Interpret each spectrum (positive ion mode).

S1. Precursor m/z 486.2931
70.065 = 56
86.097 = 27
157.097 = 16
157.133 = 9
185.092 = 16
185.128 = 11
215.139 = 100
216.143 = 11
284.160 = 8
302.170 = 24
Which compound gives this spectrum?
Fragments: 215.139 C10H19N2O3+, 86.097 C5H12N+, 70.065 C4H8N+. C22H40N5O7+; most likely C22H39N5O7 as [M+H]+. No structure assigned. Observed at 117 s.
Ranked candidates for C22H39N5O7 [M+H]+: 0.06 CC(C)CC(NC(=O)C(C)N)C(=O)NC(CO)C(=O)N1CCCC1C(=O)NC(C(=O)O)C(C)C (in silico) | 0.06 CC(C)CC(N)C(=O)NC(C)C(=O)NC(CO)C(=O)N1CCCC1C(=O)NC(C(=O)O)C(C)C (in silico) | 0.88 none of these

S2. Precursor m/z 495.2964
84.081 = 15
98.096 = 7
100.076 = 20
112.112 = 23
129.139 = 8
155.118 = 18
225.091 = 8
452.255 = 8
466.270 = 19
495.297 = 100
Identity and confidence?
Main product ions: 466.270 C27H36N3O4+, 155.118 C8H15N2O+, 112.112 C7H14N+, 100.076 C5H10NO+. C28H39N4O4+; most likely C28H38N4O4 as [M+H]+. No structure assigned. Observed at 118 s.
Ranked candidates for C28H38N4O4 [M+H]+: 0.18 O=C1CC2NCCCNCCCCN(CCCN1)C(=O)CCc1ccc(O)c(c1)Oc1ccc2cc1 (in silico) | 0.82 none of these

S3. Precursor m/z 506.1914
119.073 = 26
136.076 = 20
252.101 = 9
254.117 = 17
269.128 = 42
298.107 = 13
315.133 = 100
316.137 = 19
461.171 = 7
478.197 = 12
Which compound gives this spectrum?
Peaks explained: 315.133 C17H19N2O4+, 269.128 C16H17N2O2+, 254.117 C16H16NO2+, 136.076 C8H10NO+. C27H28N3O7+; most likely C27H27N3O7 as [M+H]+. No structure assigned. Observed at 119 s.
Ranked candidates for C27H27N3O7 [M+H]+: 0.14 NC1Cc2ccc(O)c(c2)Oc2ccc(cc2)CC(C(=O)O)NC(=O)C(Cc2ccc(O)cc2)NC1=O (in silico) | 0.03 NC1Cc2ccc(cc2)Oc2cc(ccc2O)CC(C(=O)O)N=C(O)C(Cc2ccc(O)cc2)N=C1O (in silico) | 0.83 none of these

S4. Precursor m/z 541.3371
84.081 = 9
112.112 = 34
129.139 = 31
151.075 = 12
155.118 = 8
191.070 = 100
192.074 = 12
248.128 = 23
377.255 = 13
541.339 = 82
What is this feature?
Main product ions: 377.255 C20H33N4O3+, 248.128 C14H18NO3+, 191.070 C11H11O3+, 151.075 C9H11O2+, 129.139 C7H17N2+, 112.112 C7H14N+. C30H45N4O5+; most likely C30H44N4O5 as [M+H]+. No structure assigned. Observed at 121 s.

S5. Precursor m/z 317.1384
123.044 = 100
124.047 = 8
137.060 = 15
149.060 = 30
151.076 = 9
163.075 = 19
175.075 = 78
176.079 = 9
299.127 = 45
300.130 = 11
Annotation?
Fragments: 299.127 C18H19O4+, 175.075 C11H11O2+, 163.075 C10H11O2+, 149.060 C9H9O2+, 137.060 C8H9O2+, 123.044 C7H7O2+. The ion is C18H21O5+. Observed at 122 s.

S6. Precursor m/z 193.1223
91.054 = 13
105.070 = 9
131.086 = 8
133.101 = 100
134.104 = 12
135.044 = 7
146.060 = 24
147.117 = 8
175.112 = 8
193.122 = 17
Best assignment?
Assigned ions: 133.101 C10H13+, 105.070 C8H9+, 91.054 C7H7+. The ion is C12H17O2+. Observed at 123 s.
Ranked candidates for C12H16O2 [M+H]+: 0.11 CC(=O)OC1CC2CC1C1CC=CC21 | 0.06 C=C(C)C1C=CC2(C)OC(=O)CC2C1 | 0.83 none of these

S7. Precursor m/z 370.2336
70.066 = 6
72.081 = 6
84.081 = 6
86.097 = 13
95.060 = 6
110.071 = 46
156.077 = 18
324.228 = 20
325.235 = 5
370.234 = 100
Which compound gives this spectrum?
Main product ions: 324.228 C17H30N3O3+, 156.077 C6H10N3O2+, 110.071 C5H8N3+, 95.060 C5H7N2+, 86.097 C5H12N+, 84.081 C5H10N+. Best ion formula, uncertain: C18H32N3O5+. Observed at 124 s.

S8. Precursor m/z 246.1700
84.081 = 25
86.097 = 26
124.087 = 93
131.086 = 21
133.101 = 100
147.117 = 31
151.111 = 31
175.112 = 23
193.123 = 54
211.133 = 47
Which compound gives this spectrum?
Fragments: 193.123 C12H17O2+, 133.101 C10H13+. The ion is C12H24NO4+. Observed at 125 s.

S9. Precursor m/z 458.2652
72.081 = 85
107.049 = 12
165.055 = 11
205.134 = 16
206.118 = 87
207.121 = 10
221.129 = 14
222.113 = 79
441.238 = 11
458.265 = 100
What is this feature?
Assigned ions: 222.113 C12H16NO3+, 206.118 C12H16NO2+, 205.134 C12H17N2O+, 72.081 C4H10N+. C25H36N3O5+; most likely C25H35N3O5 as [M+H]+. No structure assigned. Observed at 125 s.
Ranked candidates for C25H35N3O5 [M+H]+: 0.10 NCCCCN(CCCNC(=O)CCc1ccc(O)cc1)C(=O)CCc1ccc(O)c(O)c1 (in silico) | 0.06 NCCCCN(CCCNC(=O)CCc1ccc(O)c(O)c1)C(=O)CCc1ccc(O)cc1 (in silico) | 0.84 none of these

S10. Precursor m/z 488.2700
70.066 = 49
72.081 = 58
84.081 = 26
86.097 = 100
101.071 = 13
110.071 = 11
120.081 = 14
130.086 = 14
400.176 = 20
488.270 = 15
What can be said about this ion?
Fragments: 86.097 C5H12N+, 72.081 C4H10N+. C21H38N5O8+; most likely C21H37N5O8 as [M+H]+. No structure assigned. Observed at 126 s.

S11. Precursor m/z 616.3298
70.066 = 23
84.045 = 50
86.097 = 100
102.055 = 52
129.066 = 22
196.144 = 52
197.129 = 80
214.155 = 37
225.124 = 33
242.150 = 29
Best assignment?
C26H46N7O10+; most likely C26H45N7O10 as [M+H]+. No structure assigned. Observed at 127 s.

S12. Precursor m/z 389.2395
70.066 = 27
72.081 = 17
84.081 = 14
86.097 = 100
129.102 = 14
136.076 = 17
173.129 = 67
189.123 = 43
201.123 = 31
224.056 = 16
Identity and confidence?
Assigned ions: 201.123 C9H17N2O3+, 189.123 C8H17N2O3+, 173.129 C8H17N2O2+, 86.097 C5H12N+. C17H33N4O6+; most likely C17H32N4O6 as [M+H]+. No structure assigned. Observed at 127 s.
Ranked candidates for C17H32N4O6 [M+H]+: 0.12 CC(C)CC(NC(=O)C(N)CO)C(=O)NC(CC(C)C)C(=O)NCC(=O)O (in silico) | 0.03 CCC(C)C(NC(=O)C(N)CO)C(=O)NC(CC(C)C)C(=O)NCC(=O)O (in silico) | 0.85 none of these

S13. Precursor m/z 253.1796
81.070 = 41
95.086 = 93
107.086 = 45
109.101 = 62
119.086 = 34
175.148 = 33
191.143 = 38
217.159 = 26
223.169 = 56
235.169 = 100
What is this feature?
Main product ions: 235.169 C15H23O2+, 223.169 C14H23O2+, 109.101 C8H13+, 95.086 C7H11+. C15H25O3+; most likely C15H24O3 as [M+H]+. No structure assigned. Observed at 129 s.

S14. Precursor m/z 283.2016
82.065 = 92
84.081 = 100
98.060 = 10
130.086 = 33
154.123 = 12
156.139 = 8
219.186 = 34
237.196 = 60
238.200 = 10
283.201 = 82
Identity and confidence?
Fragments: 84.081 C5H10N+, 82.065 C5H8N+. The ion is C15H27N2O3+. Class: Carboxylic acids and derivatives. Observed at 129 s.

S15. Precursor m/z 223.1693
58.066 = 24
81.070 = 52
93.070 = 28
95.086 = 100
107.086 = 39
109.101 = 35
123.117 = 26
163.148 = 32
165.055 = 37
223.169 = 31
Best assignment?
Main product ions: 163.148 C12H19+, 109.101 C8H13+, 107.086 C8H11+, 95.086 C7H11+, 93.070 C7H9+, 81.070 C6H9+. The ion is C14H23O2+. Observed at 129 s.
Ranked candidates for C14H22O2 [M+H]+: 0.05 14-methyl-1-oxacyclotetradeca-3,5-dien-2-one, CC1CCCCCCCC=CC=CC(=O)O1 | 0.04 13-ethyl-1-oxacyclotrideca-6,9-dien-2-one, CCC1CCC=CCC=CCCCC(=O)O1 | 0.91 none of these

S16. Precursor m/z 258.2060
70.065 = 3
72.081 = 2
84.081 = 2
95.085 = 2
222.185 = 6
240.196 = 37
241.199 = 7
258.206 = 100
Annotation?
Assigned ions: 240.196 C14H26NO2+, 222.185 C14H24NO+, 70.065 C4H8N+. C14H28NO3+; most likely C14H27NO3 as [M+H]+. No structure assigned. Observed at 130 s.
Ranked candidates for C14H27NO3 [M+H]+: 0.21 CC1NC(CCCCCCCC(=O)O)CCC1O | 0.79 none of these

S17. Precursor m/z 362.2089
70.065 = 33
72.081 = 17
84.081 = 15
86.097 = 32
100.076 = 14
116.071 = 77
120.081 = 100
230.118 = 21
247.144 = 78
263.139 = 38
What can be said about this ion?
Fragments: 263.139 C14H19N2O3+, 247.144 C14H19N2O2+, 120.081 C8H10N+, 116.071 C5H10NO2+, 86.097 C5H12N+, 70.065 C4H8N+. C19H28N3O4+; most likely C19H27N3O4 as [M+H]+. No structure assigned. Observed at 130 s.
Ranked candidates for C19H27N3O4 [M+H]+: 0.17 NCCCCC(=O)NC(Cc1ccccc1)C(=O)N1CCCC1C(=O)O (in silico) | 0.04 Val-Phe-Pro, CC(C)C(N)C(=O)NC(Cc1ccccc1)C(=O)N1CCCC1C(=O)O | 0.79 none of these

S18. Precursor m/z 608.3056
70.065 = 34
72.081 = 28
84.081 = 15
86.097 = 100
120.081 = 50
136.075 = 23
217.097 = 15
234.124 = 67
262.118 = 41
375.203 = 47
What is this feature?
Fragment formulas: 234.124 C12H16N3O2+, 86.097 C5H12N+. C27H42N7O9+; most likely C27H41N7O9 as [M+H]+. No structure assigned. Observed at 134 s.

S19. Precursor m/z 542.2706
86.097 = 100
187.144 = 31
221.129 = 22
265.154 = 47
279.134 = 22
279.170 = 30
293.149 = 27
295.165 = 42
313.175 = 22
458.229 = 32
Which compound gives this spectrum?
Fragment formulas: 265.154 C14H21N2O3+, 86.097 C5H12N+. C25H40N3O10+; most likely C25H39N3O10 as [M+H]+. No structure assigned. Observed at 135 s.
Ranked candidates for C25H39N3O10 [M+H]+: 0.16 CC(C)CC(NC(=O)C(NCC(=O)C(O)C(O)C(O)CO)C(C)O)C(=O)NC(Cc1ccccc1)C(=O)O (in silico) | 0.03 CCC(C)C(NC(=O)C(NCC(=O)C(O)C(O)C(O)CO)C(C)O)C(=O)NC(Cc1ccccc1)C(=O)O (in silico) | 0.81 none of these

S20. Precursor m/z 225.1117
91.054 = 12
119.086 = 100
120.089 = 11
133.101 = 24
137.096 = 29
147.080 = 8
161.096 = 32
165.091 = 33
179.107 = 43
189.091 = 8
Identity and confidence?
Fragments: 179.107 C11H15O2+, 165.091 C10H13O2+, 161.096 C11H13O+, 119.086 C9H11+. The ion is C12H17O4+. Observed at 136 s.

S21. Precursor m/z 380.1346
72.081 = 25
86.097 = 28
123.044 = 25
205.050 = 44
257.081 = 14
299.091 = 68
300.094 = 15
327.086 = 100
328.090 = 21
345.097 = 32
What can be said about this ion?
Peaks explained: 345.097 C18H17O7+, 327.086 C18H15O6+, 299.091 C17H15O5+, 257.081 C15H13O4+, 205.050 C11H9O4+, 123.044 C7H7O2+. The ion is C18H22NO8+. Observed at 136 s.

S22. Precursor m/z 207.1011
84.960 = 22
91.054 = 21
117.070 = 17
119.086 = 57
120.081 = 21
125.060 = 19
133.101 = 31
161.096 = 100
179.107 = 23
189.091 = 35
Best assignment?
Peaks explained: 189.091 C12H13O2+, 161.096 C11H13O+, 119.086 C9H11+. Precursor ion composition C12H15O3+; no structure assigned. Observed at 137 s.

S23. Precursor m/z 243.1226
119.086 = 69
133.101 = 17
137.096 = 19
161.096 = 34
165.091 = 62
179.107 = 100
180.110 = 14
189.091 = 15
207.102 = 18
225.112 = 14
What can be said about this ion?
Peaks explained: 207.102 C12H15O3+, 179.107 C11H15O2+, 165.091 C10H13O2+, 161.096 C11H13O+, 137.096 C9H13O+, 119.086 C9H11+. C12H19O5+; most likely C12H18O5 as [M+H]+. No structure assigned. Observed at 137 s.

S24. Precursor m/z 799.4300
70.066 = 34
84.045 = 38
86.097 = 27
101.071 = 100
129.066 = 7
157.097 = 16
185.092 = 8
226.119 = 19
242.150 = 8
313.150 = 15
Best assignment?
Fragments: 101.071 C4H9N2O+, 84.045 C4H6NO+, 70.066 C4H8N+. C34H59N10O12+; most likely C34H58N10O12 as [M+H]+. No structure assigned. Observed at 138 s.

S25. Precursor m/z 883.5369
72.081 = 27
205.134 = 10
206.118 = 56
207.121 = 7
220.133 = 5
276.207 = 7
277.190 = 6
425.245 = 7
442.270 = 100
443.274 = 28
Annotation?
Assigned ions: 442.270 C25H36N3O4+, 206.118 C12H16NO2+, 205.134 C12H17N2O+, 72.081 C4H10N+. The ion is C50H71N6O8+. Observed at 138 s.

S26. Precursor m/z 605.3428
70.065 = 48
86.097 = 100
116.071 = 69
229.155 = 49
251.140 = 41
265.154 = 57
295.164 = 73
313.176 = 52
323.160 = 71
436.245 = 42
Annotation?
Main product ions: 323.160 C16H23N2O5+, 295.164 C15H23N2O4+, 86.097 C5H12N+. C27H49N4O11+; most likely C27H48N4O11 as [M+H]+. No structure assigned. Observed at 138 s.

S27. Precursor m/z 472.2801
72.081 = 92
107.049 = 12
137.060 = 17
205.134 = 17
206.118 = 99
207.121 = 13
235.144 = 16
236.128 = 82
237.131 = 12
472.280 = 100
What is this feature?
Peaks explained: 236.128 C13H18NO3+, 206.118 C12H16NO2+, 137.060 C8H9O2+, 72.081 C4H10N+. C26H38N3O5+; most likely C26H37N3O5 as [M+H]+. No structure assigned. Class: Phenols. Observed at 141 s.
Ranked candidates for C26H37N3O5 [M+H]+: 0.12 COc1cc(CCC(=O)NCCCN(CCCCN)C(=O)CCc2ccc(O)cc2)ccc1O (in silico) | 0.05 COc1cc(CCC(=O)N(CCCCN)CCCNC(=O)CCc2ccc(O)cc2)ccc1O (in silico) | 0.83 none of these

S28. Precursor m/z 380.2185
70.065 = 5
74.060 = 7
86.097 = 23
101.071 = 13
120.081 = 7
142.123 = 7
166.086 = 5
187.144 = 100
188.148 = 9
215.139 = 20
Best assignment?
Fragment formulas: 187.144 C9H19N2O2+, 86.097 C5H12N+. C19H30N3O5+; most likely C19H29N3O5 as [M+H]+. No structure assigned. Observed at 142 s.
Ranked candidates for C19H29N3O5 [M+H]+: 0.44 Thr-Ile-Phe, CCC(C)C(NC(=O)C(N)C(C)O)C(=O)NC(Cc1ccccc1)C(=O)O | 0.07 Thr-Leu-Phe, CC(C)CC(NC(=O)C(N)C(C)O)C(=O)NC(Cc1ccccc1)C(=O)O | 0.49 none of these

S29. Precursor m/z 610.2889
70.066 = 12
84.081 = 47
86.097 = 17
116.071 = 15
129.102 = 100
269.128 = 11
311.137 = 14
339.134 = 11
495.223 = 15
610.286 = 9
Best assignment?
Fragment formulas: 129.102 C6H13N2O+, 84.081 C5H10N+. C31H40N5O8+; most likely C31H39N5O8 as [M+H]+. No structure assigned. Observed at 142 s.

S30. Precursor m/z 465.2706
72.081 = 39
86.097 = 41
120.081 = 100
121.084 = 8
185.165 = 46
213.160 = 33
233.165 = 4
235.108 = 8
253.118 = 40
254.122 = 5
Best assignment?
Fragment formulas: 253.118 C12H17N2O4+, 185.165 C10H21N2O+, 120.081 C8H10N+, 86.097 C5H12N+. C23H37N4O6+; most likely C23H36N4O6 as [M+H]+. No structure assigned. Class: Polypeptides. Observed at 143 s.
Ranked candidates for C23H36N4O6 [M+H]+: 0.13 CC(C)CC(NC(=O)C(N)C(C)C)C(=O)NC(Cc1ccccc1)C(=O)NC(CO)C(=O)O (in silico) | 0.05 CCC(C)C(NC(=O)C(N)C(C)C)C(=O)NC(Cc1ccccc1)C(=O)NC(CO)C(=O)O (in silico) | 0.82 none of these

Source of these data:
Sample origin: Mus musculus
Mass spectrometer: Q Exactive
Preparation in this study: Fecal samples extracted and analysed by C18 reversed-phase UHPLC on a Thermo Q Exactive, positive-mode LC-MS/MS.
Treatment: control (no sleep disruption)
Medium: regular chow diet
Latitude and longitude as deposited: 42.06 N, 87.67 W
Time: day 2 of sleep disruption
Strain: C57BL/6N
Method: C18 RP UHPLC, Q Exactive, positive mode
Material: feces
Data set: ONR MouseStudy
